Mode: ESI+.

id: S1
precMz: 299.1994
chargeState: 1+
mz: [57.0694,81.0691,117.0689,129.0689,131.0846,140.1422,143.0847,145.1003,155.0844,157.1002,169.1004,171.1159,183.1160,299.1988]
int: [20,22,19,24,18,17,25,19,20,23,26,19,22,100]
The ion is C20H27O2+. (p = 1.00). Retention time: 752 s.
Annotated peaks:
299.1988: C20H27O2+ (precursor)
183.1160: C14H15+
171.1159: C13H15+
169.1004: C13H13+
157.1002: C12H13+
155.0844: C12H11+
145.1003: C11H13+
143.0847: C11H11+
131.0846: C10H11+
129.0689: C10H9+
117.0689: C9H9+
81.0691: C6H9+
57.0694: C4H9+

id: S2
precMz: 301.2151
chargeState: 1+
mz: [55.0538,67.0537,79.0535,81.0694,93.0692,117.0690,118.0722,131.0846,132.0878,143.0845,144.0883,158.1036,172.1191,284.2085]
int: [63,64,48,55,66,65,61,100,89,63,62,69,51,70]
The ion is C20H29O2+. (p = 0.98). Retention time: 757 s.
Annotated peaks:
143.0845: C11H11+
131.0846: C10H11+
117.0690: C9H9+
93.0692: C7H9+
81.0694: C6H9+
79.0535: C6H7+
67.0537: C5H7+
55.0538: C4H7+

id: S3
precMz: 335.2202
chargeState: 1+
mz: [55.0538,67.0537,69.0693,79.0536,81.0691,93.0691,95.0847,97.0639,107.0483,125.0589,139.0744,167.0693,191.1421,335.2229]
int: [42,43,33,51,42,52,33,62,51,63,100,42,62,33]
The ion is C20H31O4+. (p = 1.00). Retention time: 750 s.
Annotated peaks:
335.2229: C20H31O4+ (precursor)
191.1421: C13H19O+
167.0693: C9H11O3+
139.0744: C8H11O2+
125.0589: C7H9O2+
107.0483: C7H7O+
97.0639: C6H9O+
95.0847: C7H11+
93.0691: C7H9+
81.0691: C6H9+
79.0536: C6H7+
69.0693: C5H9+
67.0537: C5H7+
55.0538: C4H7+

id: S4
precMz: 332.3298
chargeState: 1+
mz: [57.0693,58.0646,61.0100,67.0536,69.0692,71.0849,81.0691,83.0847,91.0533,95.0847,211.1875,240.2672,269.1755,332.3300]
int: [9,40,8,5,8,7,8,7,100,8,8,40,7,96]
Benzyl-dimethyl-tetradecylammonium, CCCCCCCCCCCCCC[N+](C)(C)Cc1ccccc1 or a close isomer (C23H42N, [M]+). Class: Benzene and substituted derivatives. (p = 0.92). Retention time: 745 s.
Annotated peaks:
332.3300: C23H42N+ (precursor)
240.2672: C16H34N+ loss of C7H8
95.0847: C7H11+
91.0533: C7H7+
83.0847: C6H11+
81.0691: C6H9+
71.0849: C5H11+
69.0692: C5H9+
67.0536: C5H7+
58.0646: C3H8N+
57.0693: C4H9+
Possible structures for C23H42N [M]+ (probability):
Benzyl-dimethyl-tetradecylammonium, CCCCCCCCCCCCCC[N+](C)(C)Cc1ccccc1 0.92
not listed 0.08

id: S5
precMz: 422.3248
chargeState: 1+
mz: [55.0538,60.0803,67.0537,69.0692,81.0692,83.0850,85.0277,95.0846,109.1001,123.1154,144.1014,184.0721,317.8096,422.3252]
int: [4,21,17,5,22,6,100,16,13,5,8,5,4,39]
The ion is C25H44NO4+. (p = 1.00). Retention time: 746 s.
Annotated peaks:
422.3252: C25H44NO4+ (precursor)
144.1014: C7H14NO2+
123.1154: C9H15+
109.1001: C8H13+
95.0846: C7H11+
85.0277: C4H5O2+
83.0850: C6H11+
81.0692: C6H9+
69.0692: C5H9+
67.0537: C5H7+
60.0803: C3H10N+

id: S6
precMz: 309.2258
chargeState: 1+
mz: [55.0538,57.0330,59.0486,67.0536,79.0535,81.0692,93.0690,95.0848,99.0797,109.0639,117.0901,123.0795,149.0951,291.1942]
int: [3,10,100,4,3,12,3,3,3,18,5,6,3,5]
Ion C15H33O6+, likely [M+H]+ of C15H32O6; structure open. Class: Organooxygen compounds. (p = 0.98). Retention time: 744 s.
Annotated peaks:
123.0795: C8H11O+
117.0901: C6H13O2+
109.0639: C7H9O+
81.0692: C6H9+
59.0486: C3H7O+
57.0330: C3H5O+

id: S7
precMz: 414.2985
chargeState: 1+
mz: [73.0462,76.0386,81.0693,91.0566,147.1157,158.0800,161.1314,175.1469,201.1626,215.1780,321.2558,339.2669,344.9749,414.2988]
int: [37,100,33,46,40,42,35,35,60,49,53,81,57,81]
Neutral formula C26H43NO5 ([M+H-2H2O]+); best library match Glycoursodeoxycholic acid, SMILES CC(CCC(=O)NCC(=O)O)C1CCC2C3C(O)CC4CC(O)CCC4(C)C3CCC12C. Could also be glycodeoxycholic acid (CC(CCC(=O)NCC(=O)O)C1CCC2C3CCC4CC(O)CCC4(C)C3CC(O)C12C). Retention time: 753 s.
Annotated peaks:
414.2988: C26H40NO3+ (precursor)
321.2558: C24H33+ loss of C2H7NO3
215.1780: C16H23+
201.1626: C15H21+
175.1469: C13H19+
161.1314: C12H17+
158.0800: C7H12NO3+
147.1157: C11H15+
81.0693: C6H9+
76.0386: C2H6NO2+

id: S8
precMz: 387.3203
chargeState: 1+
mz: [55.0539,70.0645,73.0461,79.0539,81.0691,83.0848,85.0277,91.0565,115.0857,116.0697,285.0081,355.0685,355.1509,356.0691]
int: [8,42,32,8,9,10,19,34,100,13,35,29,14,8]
The ion is C21H43N2O4+. Another ion of the same compound would help confirm this. (p = 0.93). Retention time: 746 s.
Annotated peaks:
116.0697: C5H10NO2+
115.0857: C5H11N2O+
85.0277: C4H5O2+
83.0848: C6H11+
81.0691: C6H9+
79.0539: C6H7+
70.0645: C4H8N+
55.0539: C4H7+

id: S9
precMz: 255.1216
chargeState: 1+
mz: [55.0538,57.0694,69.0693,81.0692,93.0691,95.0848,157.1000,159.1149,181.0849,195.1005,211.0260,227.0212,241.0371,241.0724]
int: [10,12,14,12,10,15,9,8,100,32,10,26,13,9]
The ion is C13H19O5+. (p = 0.96). Retention time: 753 s.
Annotated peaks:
195.1005: C11H15O3+ loss of C2H4O2
181.0849: C10H13O3+ loss of C3H6O2
159.1149: C12H15+ loss of CH4O5
157.1000: C12H13+ loss of CH6O5
95.0848: C7H11+
93.0691: C7H9+
81.0692: C6H9+
69.0693: C5H9+
57.0694: C4H9+
55.0538: C4H7+

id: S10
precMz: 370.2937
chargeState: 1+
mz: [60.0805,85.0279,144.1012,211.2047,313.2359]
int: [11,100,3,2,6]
The ion is C21H40NO4+. Class: Fatty Acyls. (p = 1.00). Retention time: 745 s.
Annotated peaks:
313.2359: C18H33O4+ loss of C3H7N
85.0279: C4H5O2+
60.0805: C3H10N+

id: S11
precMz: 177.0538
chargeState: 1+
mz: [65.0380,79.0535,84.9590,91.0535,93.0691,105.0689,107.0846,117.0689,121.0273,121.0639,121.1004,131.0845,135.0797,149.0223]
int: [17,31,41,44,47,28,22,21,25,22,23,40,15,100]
The ion is C10H9O3+. Possibly formed in the source. (p = 1.00). Retention time: 753 s.
Annotated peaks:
149.0223: C8H5O3+ loss of C2H4
121.0639: C8H9O+ loss of C2O2
121.0273: C7H5O2+ loss of C3H4O
105.0689: C8H9+ loss of C2O3
93.0691: C7H9+ loss of C3O3
91.0535: C7H7+ loss of C3H2O3
79.0535: C6H7+ loss of C4H2O3
65.0380: C5H5+

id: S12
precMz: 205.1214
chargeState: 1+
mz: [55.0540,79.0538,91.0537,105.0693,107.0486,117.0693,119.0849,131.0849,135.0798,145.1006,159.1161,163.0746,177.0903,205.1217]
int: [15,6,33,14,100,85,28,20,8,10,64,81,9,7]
C13H18O3, seen as [M+H-H2O]+; assigned to 2-Hydroxyibuprofen, CC(C(=O)O)c1ccc(CC(C)(C)O)cc1. Class: Phenylpropanoic acids. (p = 0.93). Retention time: 745 s.
Annotated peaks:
205.1217: C13H17O2+ (precursor)
177.0903: C11H13O2+ loss of C2H4
163.0746: C10H11O2+ loss of C3H6
159.1161: C12H15+ loss of CH2O2
145.1006: C11H13+ loss of C2H4O2
135.0798: C9H11O+ loss of C4H6O
131.0849: C10H11+ loss of C3H6O2
119.0849: C9H11+ loss of C4H6O2
117.0693: C9H9+ loss of C4H8O2
107.0486: C7H7O+ loss of C6H10O
105.0693: C8H9+
91.0537: C7H7+ benzyl/tropylium
79.0538: C6H7+
55.0540: C4H7+
Possible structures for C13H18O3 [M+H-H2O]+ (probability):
2-Hydroxyibuprofen, CC(C(=O)O)c1ccc(CC(C)(C)O)cc1 0.93
not listed 0.07

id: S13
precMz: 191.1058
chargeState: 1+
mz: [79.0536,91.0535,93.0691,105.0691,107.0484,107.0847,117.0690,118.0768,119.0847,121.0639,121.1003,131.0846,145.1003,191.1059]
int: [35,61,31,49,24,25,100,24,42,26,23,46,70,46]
[M+H]+ of C12H14O2; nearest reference o1c(O)c2c(c1C=CCC)CCC=C2, or a close isomer. Retention time: 745 s.
Annotated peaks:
191.1059: C12H15O2+ (precursor)
145.1003: C11H13+ loss of CH2O2
131.0846: C10H11+ loss of C2H4O2
121.1003: C9H13+ loss of C3H2O2
121.0639: C8H9O+ loss of C4H6O
119.0847: C9H11+ loss of C3H4O2
117.0690: C9H9+ loss of C3H6O2
107.0847: C8H11+ loss of C4H4O2
107.0484: C7H7O+ loss of C5H8O
105.0691: C8H9+ loss of C4H6O2
93.0691: C7H9+ loss of C5H6O2
91.0535: C7H7+
79.0536: C6H7+

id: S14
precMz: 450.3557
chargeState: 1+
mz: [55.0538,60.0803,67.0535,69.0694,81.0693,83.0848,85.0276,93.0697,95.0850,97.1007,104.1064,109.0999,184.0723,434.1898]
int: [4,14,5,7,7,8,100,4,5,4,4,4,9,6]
The ion is C27H48NO4+. Class: Fatty Acyls. (p = 1.00). Retention time: 748 s.
Annotated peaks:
109.0999: C8H13+
95.0850: C7H11+
93.0697: C7H9+
85.0276: C4H5O2+
83.0848: C6H11+
81.0693: C6H9+
69.0694: C5H9+
67.0535: C5H7+
60.0803: C3H10N+
55.0538: C4H7+

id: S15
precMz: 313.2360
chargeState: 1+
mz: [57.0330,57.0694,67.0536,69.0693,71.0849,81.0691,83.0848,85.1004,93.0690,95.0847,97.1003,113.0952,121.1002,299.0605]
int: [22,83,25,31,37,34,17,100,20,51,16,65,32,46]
The ion is C18H33O4+. (p = 0.99). Retention time: 754 s.
Annotated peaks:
121.1002: C9H13+
113.0952: C7H13O+
97.1003: C7H13+
95.0847: C7H11+
93.0690: C7H9+
85.1004: C6H13+
83.0848: C6H11+
81.0691: C6H9+
71.0849: C5H11+
69.0693: C5H9+
67.0536: C5H7+
57.0694: C4H9+
57.0330: C3H5O+
Possible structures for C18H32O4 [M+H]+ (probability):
10,12-dioxooctadecanoic acid, CCCCCCC(=O)CC(=O)CCCCCCCCC(=O)O 0.13
not listed 0.87

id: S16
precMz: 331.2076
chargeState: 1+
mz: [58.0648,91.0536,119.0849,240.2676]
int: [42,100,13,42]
Ion C15H32NaO6+, likely [M+Na]+ of C15H32O6; structure open. Another ion of the same compound would help confirm this. (p = 0.91). Retention time: 744 s.
Annotated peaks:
119.0849: C9H11+
91.0536: C7H7+

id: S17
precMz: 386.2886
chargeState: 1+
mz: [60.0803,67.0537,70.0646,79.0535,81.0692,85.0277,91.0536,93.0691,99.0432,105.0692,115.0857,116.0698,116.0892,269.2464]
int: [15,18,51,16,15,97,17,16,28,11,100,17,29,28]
Level 3: CAR 14:1;O | C21H39NO5 | [M+H]+. Retention time: 744 s.
Annotated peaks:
269.2464: C17H33O2+
116.0698: C5H10NO2+
105.0692: C8H9+
99.0432: C5H7O2+
93.0691: C7H9+
91.0536: C7H7+
85.0277: C4H5O2+
81.0692: C6H9+
79.0535: C6H7+
70.0646: C4H8N+
67.0537: C5H7+
60.0803: C3H10N+

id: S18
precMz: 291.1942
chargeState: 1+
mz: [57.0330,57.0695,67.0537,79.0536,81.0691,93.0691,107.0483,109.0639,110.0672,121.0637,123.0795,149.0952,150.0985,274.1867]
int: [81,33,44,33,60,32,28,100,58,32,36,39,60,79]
The ion is C18H27O3+. (p = 1.00). Retention time: 753 s.
Annotated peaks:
149.0952: C10H13O+
123.0795: C8H11O+
121.0637: C8H9O+
109.0639: C7H9O+
107.0483: C7H7O+
93.0691: C7H9+
81.0691: C6H9+
79.0536: C6H7+
67.0537: C5H7+
57.0695: C4H9+
57.0330: C3H5O+

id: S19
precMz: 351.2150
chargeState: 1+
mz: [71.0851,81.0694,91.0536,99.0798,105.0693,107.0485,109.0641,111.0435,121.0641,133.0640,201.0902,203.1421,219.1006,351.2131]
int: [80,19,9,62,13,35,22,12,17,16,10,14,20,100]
The ion is C20H31O5+. (p = 1.00). Retention time: 748 s.
Annotated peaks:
351.2131: C20H31O5+ (precursor)
219.1006: C13H15O3+
203.1421: C14H19O+
133.0640: C9H9O+
121.0641: C8H9O+
111.0435: C6H7O2+
109.0641: C7H9O+
107.0485: C7H7O+
105.0693: C8H9+
99.0798: C6H11O+
91.0536: C7H7+
81.0694: C6H9+
71.0851: C5H11+

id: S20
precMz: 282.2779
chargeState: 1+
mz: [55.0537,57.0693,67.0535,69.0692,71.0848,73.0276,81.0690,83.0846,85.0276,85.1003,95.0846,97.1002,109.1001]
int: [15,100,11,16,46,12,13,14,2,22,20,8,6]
The ion is C18H36NO+. (p = 1.00). Retention time: 746 s.
Annotated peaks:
109.1001: C8H13+
97.1002: C7H13+
95.0846: C7H11+
85.1003: C6H13+
83.0846: C6H11+
81.0690: C6H9+
71.0848: C5H11+
69.0692: C5H9+
67.0535: C5H7+
57.0693: C4H9+
55.0537: C4H7+

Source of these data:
Source: Homo sapiens
Acquired on: Orbitrap Fusion Lumos
Preparation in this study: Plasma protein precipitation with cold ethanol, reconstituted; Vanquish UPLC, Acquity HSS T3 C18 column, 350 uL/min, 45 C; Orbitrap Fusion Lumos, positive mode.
Run details: method: C18 HSS T3, positive mode; group: suite 3 material B; material: plasma (NIST RM 8231 suite); extract: cold ethanol protein precipitation
Dataset: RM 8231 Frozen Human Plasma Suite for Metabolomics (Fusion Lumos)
